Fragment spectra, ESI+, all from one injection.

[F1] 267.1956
79.0549:86[C6H7+] 81.0706:220[C6H9+] 83.0860:115[C6H11+] 91.0550:139[C7H7+] 93.0707:111[C7H9+] 95.0862:239[C7H11+] 97.0654:106[C6H9O+] 99.0811:171[C6H11O+] 107.0861:218[C8H11+] 109.1020:251[C8H13+] 119.0861:142[C9H11+] 121.1015:141[C9H13+] 123.0809:110[C8H11O+] 123.1170:103[C9H15+] 133.1017:221[C10H13+] 135.1174:122[C10H15+] 137.0966:125[C9H13O+] 147.1176:123[C11H15+] 149.1328:135[C11H17+] 151.1120:525[C10H15O+] 161.0965:77 189.0921:82 203.1788:103 221.1175:75 231.1752:89[C16H23O+] 239.2007:197[C15H27O2+] 249.1850:333[C16H25O2+] 267.1960:999[C16H27O3+ (precursor)]
-> Ion C16H27O3+, likely [M+H]+ of C16H26O3; structure open. Observed at 9.4 min.
Chance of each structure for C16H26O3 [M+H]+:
9-(5-propylfuran-2-yl)nonanoic acid, CCCc1ccc(CCCCCCCCC(=O)O)o1, p=23%
5-Butyl-2-furanoctanoic acid, CCCCc1ccc(CCCCCCCC(=O)O)o1, p=13%
something else, p=64%

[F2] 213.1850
79.0549:97[C6H7+] 81.0705:562[C6H9+] 83.0862:149[C6H11+] 85.0654:44[C5H9O+] 93.0704:215[C7H9+] 95.0861:957[C7H11+] 97.1017:82[C7H13+] 99.0809:71[C6H11O+] 107.0859:232[C8H11+] 109.1015:166[C8H13+] 113.0965:57[C7H13O+] 121.1015:319 135.1170:251[C10H15+] 137.1326:81[C10H17+] 177.1639:201[C13H21+] 213.1850:999[C13H25O2+ (precursor)]
-> Ion C13H25O2+, likely [M+H]+ of C13H24O2; structure open. Observed at 9.5 min.

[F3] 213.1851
79.0549:99[C6H7+] 81.0706:731[C6H9+] 83.0862:84[C6H11+] 85.0654:258[C5H9O+] 93.0705:147[C7H9+] 95.0861:316[C7H11+] 97.1017:102[C7H13+] 99.0810:131[C6H11O+] 107.0860:234[C8H11+] 109.1017:102[C8H13+] 111.1171:35[C8H15+] 113.0964:46[C7H13O+] 121.1015:319 123.1171:354[C9H15+] 135.1170:187[C10H15+] 137.1328:40[C10H17+] 149.1329:45[C11H17+] 177.1640:283[C13H21+] 195.1749:47[C13H23O+] 213.1851:999[C13H25O2+ (precursor)]
-> The ion is C13H25O2+. Observed at 9.7 min.

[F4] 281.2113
79.0550:96[C6H7+] 81.0705:414[C6H9+] 82.9456:168 83.0860:135[C6H11+] 85.0655:134[C5H9O+] 91.0549:200[C7H7+] 93.0704:198[C7H9+] 95.0861:697[C7H11+] 97.1017:120[C7H13+] 105.0338:142[C7H5O+] 107.0859:289[C8H11+] 109.1017:476[C8H13+] 119.0857:154[C9H11+] 121.1015:296[C9H13+] 123.1170:158[C9H15+] 131.0859:220[C10H11+] 133.0653:231[C9H9O+] 133.1014:154[C10H13+] 135.1174:323[C10H15+] 137.0965:95[C9H13O+] 147.1173:178[C11H15+] 149.1328:132[C11H17+] 161.1322:134[C12H17+] 163.1484:117[C12H19+] 217.1953:111[C16H25+] 253.2162:788[C16H29O2+] 263.2007:176[C17H27O2+] 281.2110:999[C17H29O3+ (precursor)]
-> The ion is C17H29O3+. Observed at 9.7 min.

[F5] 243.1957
79.0550:117[C6H7+] 81.0706:516[C6H9+] 83.0861:278[C6H11+] 85.0654:143[C5H9O+] 91.0548:103[C7H7+] 93.0703:195[C7H9+] 95.0861:732[C7H11+] 97.0653:92[C6H9O+] 97.1018:414[C7H13+] 99.0809:123[C6H11O+] 107.0859:188[C8H11+] 109.1016:786[C8H13+] 111.0811:107[C7H11O+] 111.1173:157[C8H15+] 119.0861:141[C9H11+] 121.1017:260[C9H13+] 123.1173:449[C9H15+] 133.1012:248[C10H13+] 135.1172:172 147.1168:194[C11H15+] 151.1117:97 161.1328:82[C12H17+] 179.1795:304[C13H23+] 189.1639:530[C14H21+] 197.1900:156[C13H25O+] 207.1747:117[C14H23O+] 225.1840:154 243.1961:999[C14H27O3+ (precursor)]
-> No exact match. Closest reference: Brassylic acid, O=C(O)CCCCCCCCCCCC(=O)O ([M+H-H2O]+ 227.1642), shifted by +16.0313 (+CH4). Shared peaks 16, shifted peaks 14. Ion formula C14H27O3+. The link is tentative. Observed at 9.7 min.

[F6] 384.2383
81.0705:85[C6H9+] 107.0860:102[C8H11+] 109.1016:119[C8H13+] 123.1172:118[C9H15+] 133.1015:139[C10H13+] 137.0598:136[C8H9O2+] 139.0755:245[C8H11O2+] 151.1119:571[C10H15O+] 161.0963:113[C11H13O+] 165.0547:89[C9H9O3+] 167.0704:372[C9H11O3+] 177.0912:238[C11H13O2+] 179.1068:354[C11H15O2+] 195.1017:179[C11H15O3+] 219.1015:107 237.1122:592[C13H17O4+] 243.1744:106[C17H23O+] 247.1691:95[C16H23O2+] 257.1536:115[C17H21O2+] 271.1694:167[C18H23O2+] 275.1640:198 289.1797:133 299.1642:419[C19H23O3+] 307.1905:133[C18H27O4+] 317.1749:999[C19H25O4+] 335.1854:648 349.2011:251[C20H29O5+] 367.2117:114[C20H31O6+]
-> Ion C20H34NO6+, likely [M+NH4]+ of C20H30O6; structure open. Observed at 9.7 min.

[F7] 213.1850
75.0447:105[C3H7O2+] 79.0549:94[C6H7+] 81.0705:437[C6H9+] 83.0863:121[C6H11+] 85.0654:999[C5H9O+] 88.0761:203 93.0707:185[C7H9+] 95.0861:447[C7H11+] 97.1017:58[C7H13+] 99.0808:58[C6H11O+] 103.0760:105[C5H11O2+] 107.0861:145[C8H11+] 109.1018:169[C8H13+] 111.0807:66[C7H11O+] 113.0967:160[C7H13O+] 121.1016:151 123.1172:142[C9H15+] 135.1173:98[C10H15+] 137.1329:77[C10H17+] 139.1122:41[C9H15O+] 177.0929:41 177.1644:143[C13H21+] 195.1744:254[C13H23O+] 213.1855:211[C13H25O2+ (precursor)]
-> The ion is C13H25O2+. Observed at 9.8 min.

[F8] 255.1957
91.0548:43[C7H7+] 95.0497:999[C6H7O+] 105.0340:185[C7H5O+] 109.0652:72[C7H9O+] 165.1276:42[C11H17O+] 179.1432:554[C12H19O+] 209.1329:60 222.1040:66 227.1429:41 237.1281:58 237.1851:161[C15H25O2+]
-> The ion is C15H27O3+. Observed at 9.9 min.

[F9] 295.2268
79.0548:124[C6H7+] 81.0706:280[C6H9+] 83.0861:80[C6H11+] 90.9771:218 91.0547:98[C7H7+] 93.0704:236[C7H9+] 95.0497:426[C6H7O+] 95.0860:286[C7H11+] 97.0653:169[C6H9O+] 97.1019:74[C7H13+] 105.0705:127[C8H9+] 107.0860:200[C8H11+] 109.0648:130[C7H9O+] 109.1017:179[C8H13+] 119.0855:129[C9H11+] 121.1014:215[C9H13+] 123.0808:71[C8H11O+] 123.1172:73[C9H15+] 131.0859:68[C10H11+] 133.1013:141[C10H13+] 135.1171:171[C10H15+] 137.0963:79[C9H13O+] 145.1016:96[C11H13+] 147.1171:78[C11H15+] 235.2058:112 259.2067:76[C18H27O+] 277.2163:999[C18H29O2+] 295.2272:579[C18H31O3+ (precursor)]
-> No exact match. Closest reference: FA 18:2;O3 ([M+H-2H2O]+ 293.2111), shifted by +2.0157 (+H2). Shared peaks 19, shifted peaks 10. Ion formula C18H31O3+. The formula is firmer than the structure. Observed at 9.9 min.

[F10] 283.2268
79.0549:66[C6H7+] 81.0706:177[C6H9+] 83.0862:70[C6H11+] 85.0655:82[C5H9O+] 85.1018:69 93.0704:106[C7H9+] 95.0861:181[C7H11+] 97.0653:79[C6H9O+] 97.1015:44[C7H13+] 105.0702:42[C8H9+] 107.0859:161[C8H11+] 109.1016:181[C8H13+] 111.0810:58[C7H11O+] 113.0965:47[C7H13O+] 119.0856:55[C9H11+] 121.1014:119[C9H13+] 123.1171:68[C9H15+] 133.1018:69[C10H13+] 135.1164:121[C10H15+] 147.1172:78[C11H15+] 149.1326:61[C11H17+] 151.1117:41[C10H15O+] 175.1483:41 189.1645:47 237.0919:40 241.1232:89 265.1231:272 265.2164:999[C17H29O2+]
-> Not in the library, but it fragments like FA 18:2;O offset by -14.0157 = -CH2. 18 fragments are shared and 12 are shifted. Likely C17H30O3, observed as [M+H]+. The formula is firmer than the structure. Observed at 9.9 min.

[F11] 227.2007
79.0549:48[C6H7+] 81.0706:230[C6H9+] 83.0862:122[C6H11+] 85.0654:31[C5H9O+] 90.9772:26 93.0704:121[C7H9+] 95.0861:476[C7H11+] 97.1017:75[C7H13+] 99.0809:22[C6H11O+] 107.0860:117[C8H11+] 109.1016:414[C8H13+] 113.0964:32[C7H13O+] 121.1015:120[C9H13+] 123.1171:60[C9H15+] 127.1121:25[C8H15O+] 135.1170:209 149.1326:104[C11H17+] 151.1483:25[C11H19+] 191.1795:83[C14H23+] 227.2007:999[C14H27O2+ (precursor)]
-> Ion C14H27O2+, likely [M+H]+ of C14H26O2; structure open. Observed at 10.0 min.
Chance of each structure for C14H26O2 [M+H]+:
14-hydroxytetradec-9-en-2-one, CC(=O)CCCCCCC=CCCCCO, p=26%
something else, p=74%

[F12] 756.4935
81.0706:92[C6H9+] 85.1017:61[C6H13+] 95.0862:147[C7H11+] 97.1017:44[C7H13+] 109.1015:98[C8H13+] 123.1170:42[C9H15+] 184.0738:52 211.2060:111[C14H27O+] 285.2426:999[C17H33O3+] 495.4412:396[C31H59O4+] 511.2589:93[C23H43O10S+]
-> sulfoquinovosyldiacylglycerol; SQDG 14:0_14:0; C37H70O12S; [M+NH4]+. Branching and the place of the chain on the backbone are not determined. Observed at 10.1 min.

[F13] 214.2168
85.1018:999[C6H13+] 90.9040:59 100.1127:308[C6H14N+] 102.0014:353 131.9301:162 149.9405:433 182.0165:49 214.2152:339[C13H28NO+ (precursor)]
-> Ion C13H28NO+, likely [M+H]+ of C13H27NO; structure open. Observed at 10.1 min.

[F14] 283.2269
81.0706:113[C6H9+] 83.0862:40[C6H11+] 93.0705:53[C7H9+] 95.0861:132[C7H11+] 97.0654:56[C6H9O+] 107.0859:65[C8H11+] 109.1016:88[C8H13+] 121.1014:66[C9H13+] 123.1172:97[C9H15+] 135.1170:97[C10H15+] 137.1326:59[C10H17+] 147.1169:43[C11H15+] 149.1327:63[C11H17+] 219.2109:65[C16H27+] 229.1952:74[C17H25+] 247.2057:54[C17H27O+] 265.2164:999[C17H29O2+] 283.2267:60[C17H31O3+ (precursor)]
-> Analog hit: FA 18:2;O | [M+H]+ | delta -14.0157 | -CH2. (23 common, 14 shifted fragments) That gives C17H30O3 ([M+H]+). Reads as one CH2 fewer (demethylated form or lower homolog). Treat the relationship as a lead only. Observed at 10.1 min.

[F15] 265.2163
79.0549:65[C6H7+] 81.0706:176[C6H9+] 93.0707:79[C7H9+] 95.0862:247[C7H11+] 97.0655:105[C6H9O+] 105.0703:71[C8H9+] 107.0860:128[C8H11+] 109.1017:132[C8H13+] 119.0859:70[C9H11+] 121.1014:85[C9H13+] 125.0964:56[C8H13O+] 131.0854:54[C10H11+] 133.1015:97[C10H13+] 135.1171:114[C10H15+] 137.0966:80[C9H13O+] 141.0906:73[C8H13O2+] 145.1017:70[C11H13+] 147.1169:95[C11H15+] 149.1325:96[C11H17+] 159.1167:93 163.0751:73 173.1332:52 201.1293:59 229.1941:66 247.1118:76 247.1334:75 247.2059:56[C17H27O+] 265.2161:999[C17H29O2+ (precursor)]
-> The ion is C17H29O2+. May be an in-source fragment of F14. Observed at 10.2 min.

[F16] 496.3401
86.0970:161[C5H12N+] 104.1075:498[C5H14NO+] 125.0002:62[C2H6O4P+] 184.0735:999[C5H15NO4P+] 478.3325:55 496.3402:126[C24H51NO7P+ (precursor)]
-> Lipid: LPC 16:0 (C24H50NO7P, [M+H]+). The spectrum gives chain length, not branching or attachment site. Observed at 10.2 min.

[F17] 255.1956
79.0549:311[C6H7+] 81.0706:580[C6H9+] 83.0860:115[C6H11+] 85.1018:219[C6H13+] 93.0703:231[C7H9+] 95.0497:86[C6H7O+] 95.0860:235[C7H11+] 97.0653:238[C6H9O+] 97.1019:76[C7H13+] 107.0859:253[C8H11+] 109.1016:233[C8H13+] 111.0809:117[C7H11O+] 121.1015:361[C9H13+] 123.0811:92[C8H11O+] 123.1172:339[C9H15+] 125.0603:76[C7H9O2+] 135.1172:344[C10H15+] 141.1275:502[C9H17O+] 145.1008:74 149.1324:95[C11H17+] 163.1478:74[C12H19+] 191.1800:232[C14H23+] 209.1908:365[C14H25O+] 214.2169:937 219.1740:74 237.1287:73 237.1850:999[C15H25O2+] 255.1948:196[C15H27O3+ (precursor)]
-> The ion is C15H27O3+. Observed at 10.2 min.

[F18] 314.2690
81.0706:72[C6H9+] 83.0862:42[C6H11+] 95.0861:123[C7H11+] 107.0858:64[C8H11+] 109.1016:197[C8H13+] 121.1014:68[C9H13+] 123.1171:73[C9H15+] 133.1016:42[C10H13+] 135.1171:63[C10H15+] 137.0962:63[C9H13O+] 137.1327:42[C10H17+] 147.1169:40[C11H15+] 149.1327:82[C11H17+] 233.2266:57[C17H29+] 261.2214:63[C18H29O+] 278.2202:64 279.2319:999[C18H31O2+] 297.2427:122[C18H33O3+]
-> Ion C18H36NO3+, likely [M+NH4]+ of C18H32O3; structure open. Observed at 10.3 min.

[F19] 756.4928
81.0707:76[C6H9+] 85.1019:69[C6H13+] 95.0861:168[C7H11+] 97.1016:50[C7H13+] 109.1017:100[C8H13+] 123.1167:43[C9H15+] 184.0738:64 191.0018:42[C6H7O5S+] 211.2062:116[C14H27O+] 229.2171:43[C14H29O2+] 285.2426:999[C17H33O3+] 495.4409:390 511.2570:101
-> sulfoquinovosyldiacylglycerol; SQDG 14:0_14:0; C37H70O12S; [M+NH4]+. Observed at 10.3 min.

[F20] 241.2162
79.0549:37[C6H7+] 81.0705:244[C6H9+] 83.0862:120[C6H11+] 85.0654:35[C5H9O+] 85.1018:10[C6H13+] 93.0706:85[C7H9+] 95.0861:237[C7H11+] 97.1017:84[C7H13+] 99.0811:20[C6H11O+] 107.0860:102[C8H11+] 109.1016:252[C8H13+] 111.1174:24[C8H15+] 113.0965:17[C7H13O+] 121.1015:79[C9H13+] 123.1172:183[C9H15+] 127.1118:19[C8H15O+] 135.1170:135 137.1328:26[C10H17+] 141.1272:14[C9H17O+] 149.1326:107 163.1481:52[C12H19+] 165.1639:13[C12H21+] 200.2008:17 205.1953:74[C15H25+] 223.2056:14[C15H27O+] 241.2163:999[C15H29O2+ (precursor)]
-> Ion C15H29O2+, likely [M+H]+ of C15H28O2; structure open. Observed at 10.3 min.

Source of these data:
Instrument: Q Exactive
Study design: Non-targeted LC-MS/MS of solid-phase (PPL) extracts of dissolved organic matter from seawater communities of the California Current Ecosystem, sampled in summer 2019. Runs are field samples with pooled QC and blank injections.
Run type: blank
Study: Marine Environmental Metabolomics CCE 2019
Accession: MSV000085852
